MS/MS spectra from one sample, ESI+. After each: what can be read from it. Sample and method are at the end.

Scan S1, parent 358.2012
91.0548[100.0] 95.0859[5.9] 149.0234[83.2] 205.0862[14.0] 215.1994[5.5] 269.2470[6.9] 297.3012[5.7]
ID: Ion formula C21H28NO4+; adduct and structure open. Class: Benzene and substituted derivatives. Estimated probability 1.00. Retention time: 10.5 min.
Peak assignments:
  205.0862 C12H13O3+
  149.0234 C8H5O3+
  95.0859 C7H11+
  91.0548 C7H7+

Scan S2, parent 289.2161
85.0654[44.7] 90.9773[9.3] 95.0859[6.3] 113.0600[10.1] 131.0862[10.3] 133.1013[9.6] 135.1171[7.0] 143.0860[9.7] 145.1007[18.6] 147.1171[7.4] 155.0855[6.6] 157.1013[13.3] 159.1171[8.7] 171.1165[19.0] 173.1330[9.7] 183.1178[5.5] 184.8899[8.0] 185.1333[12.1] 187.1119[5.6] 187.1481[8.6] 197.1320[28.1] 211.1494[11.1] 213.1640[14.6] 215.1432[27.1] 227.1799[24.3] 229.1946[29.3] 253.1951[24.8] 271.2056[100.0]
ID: Ion formula C19H29O2+; adduct and structure open. Estimated probability 1.00. Retention time: 10.5 min.
Peak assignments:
  271.2056 C19H27O+ (H2O lost)
  253.1951 C19H25+ (2 H2O lost)
  229.1946 C17H25+ (C2H4O2 lost)
  227.1799 C17H23+ (C2H6O2 lost)
  215.1432 C15H19O+ (C4H10O lost)
  213.1640 C16H21+ (C3H8O2 lost)
  211.1494 C16H19+ (C3H10O2 lost)
  187.1481 C14H19+
  187.1119 C13H15O+
  185.1333 C14H17+
  173.1330 C13H17+
  171.1165 C13H15+
  159.1171 C12H15+
  157.1013 C12H13+
  155.0855 C12H11+
  147.1171 C11H15+
  145.1007 C11H13+
  143.0860 C11H11+
  135.1171 C10H15+
  133.1013 C10H13+
  131.0862 C10H11+
  113.0600 C6H9O2+
  95.0859 C7H11+
  85.0654 C5H9O+

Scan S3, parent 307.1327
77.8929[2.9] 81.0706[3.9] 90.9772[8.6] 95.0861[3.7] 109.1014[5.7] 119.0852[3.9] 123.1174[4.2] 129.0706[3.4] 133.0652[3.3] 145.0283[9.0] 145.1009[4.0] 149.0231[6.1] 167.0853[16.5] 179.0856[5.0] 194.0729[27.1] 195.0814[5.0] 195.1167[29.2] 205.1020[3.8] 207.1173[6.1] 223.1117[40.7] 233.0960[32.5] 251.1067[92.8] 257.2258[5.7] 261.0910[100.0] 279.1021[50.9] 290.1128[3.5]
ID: Formula only (level 4): ion C20H19O3+; adduct uncertain. Retention time: 10.6 min.
Peak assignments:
  279.1021 C18H15O3+ (C2H4 lost)
  261.0910 C18H13O2+ (C2H6O lost)
  251.1067 C17H15O2+ (C3H4O lost)
  233.0960 C17H13O+ (C3H6O2 lost)
  223.1117 C16H15O+ (C4H4O2 lost)
  207.1173 C16H15+
  195.1167 C15H15+
  195.0814 C14H11O+
  194.0729 C14H10O+•
  179.0856 C14H11+
  167.0853 C13H11+
  149.0231 C8H5O3+
  145.1009 C11H13+
  145.0283 C9H5O2+
  109.1014 C8H13+

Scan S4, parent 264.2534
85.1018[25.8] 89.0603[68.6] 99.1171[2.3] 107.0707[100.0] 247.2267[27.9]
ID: C14H34NO3+; most likely C14H30O3 as [M+NH4]+. No structure assigned. Estimated probability 0.98. Retention time: 10.4 min.
Peak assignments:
  247.2267 C14H31O3+ (NH3 lost)
  107.0707 C4H11O3+
  85.1018 C6H13+
Ranked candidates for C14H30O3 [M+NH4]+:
  2-(2-decoxyethoxy)ethanol, CCCCCCCCCCOCCOCCO, p=0.30
  2-[2-(8-methylnonoxy)ethoxy]ethanol, CC(C)CCCCCCCOCCOCCO, p=0.07
  none of these, p=0.63

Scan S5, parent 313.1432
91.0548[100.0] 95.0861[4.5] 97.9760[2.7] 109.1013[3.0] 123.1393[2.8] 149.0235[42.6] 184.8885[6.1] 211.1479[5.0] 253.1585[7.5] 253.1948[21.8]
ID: [M+H]+ of C19H20O4: Benzyl butyl phthalate, CCCCOC(=O)c1ccccc1C(=O)OCc1ccccc1, or an isomer much like it. Estimated probability 0.91. Retention time: 10.5 min.
Peak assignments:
  211.1479 C16H19+
  149.0235 C8H5O3+
  95.0861 C7H11+
  91.0548 C7H7+
Ranked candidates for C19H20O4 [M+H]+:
  Benzyl butyl phthalate, CCCCOC(=O)c1ccccc1C(=O)OCc1ccccc1, p=0.91
  none of these, p=0.09

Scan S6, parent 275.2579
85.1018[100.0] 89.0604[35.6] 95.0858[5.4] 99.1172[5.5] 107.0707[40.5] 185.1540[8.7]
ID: C16H35O3+; most likely C16H34O3 as [M+H]+. No structure assigned. Class: Organooxygen compounds. Estimated probability 0.99. Retention time: 10.7 min.
Peak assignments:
  107.0707 C4H11O3+
  99.1172 C7H15+
  95.0858 C7H11+
  85.1018 C6H13+
Ranked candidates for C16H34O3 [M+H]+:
  2-(2-dodecoxyethoxy)ethanol, CCCCCCCCCCCCOCCOCCO, p=0.30
  none of these, p=0.70

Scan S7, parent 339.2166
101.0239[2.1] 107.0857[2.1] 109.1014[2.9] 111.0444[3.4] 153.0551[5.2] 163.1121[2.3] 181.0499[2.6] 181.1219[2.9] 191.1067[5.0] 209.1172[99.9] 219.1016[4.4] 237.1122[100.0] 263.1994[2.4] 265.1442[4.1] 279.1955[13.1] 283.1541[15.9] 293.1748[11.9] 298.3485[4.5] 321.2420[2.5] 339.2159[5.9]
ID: C19H31O5+; most likely C19H30O5 as [M+H]+. No structure assigned. Class: Carboxylic acids and derivatives. Estimated probability 0.96. Retention time: 10.3 min.
Peak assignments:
  339.2159 precursor
  293.1748 C17H25O4+ (C2H6O lost)
  283.1541 C15H23O5+ (C4H8 lost)
  279.1955 C17H27O3+ (C2H4O2 lost)
  265.1442 C15H21O4+ (C4H10O lost)
  237.1122 C13H17O4+
  209.1172 C12H17O3+
  191.1067 C12H15O2+
  153.0551 C8H9O3+

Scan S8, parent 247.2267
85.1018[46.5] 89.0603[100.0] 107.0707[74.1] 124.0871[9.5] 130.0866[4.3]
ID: Ion formula C14H31O3+; adduct and structure open. Class: Organooxygen compounds. Estimated probability 1.00. Retention time: 10.4 min.
Peak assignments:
  107.0707 C4H11O3+
  85.1018 C6H13+

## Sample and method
Source given for the study: environmental samples
MS platform: Q Exactive
Sample: method: acidic mobile phase; setting: surface seawater, pier; material: seawater dissolved organic matter
Study: 2D-DOM I
Keywords: DOM, Metabolomics, Non-targted Metabolomics
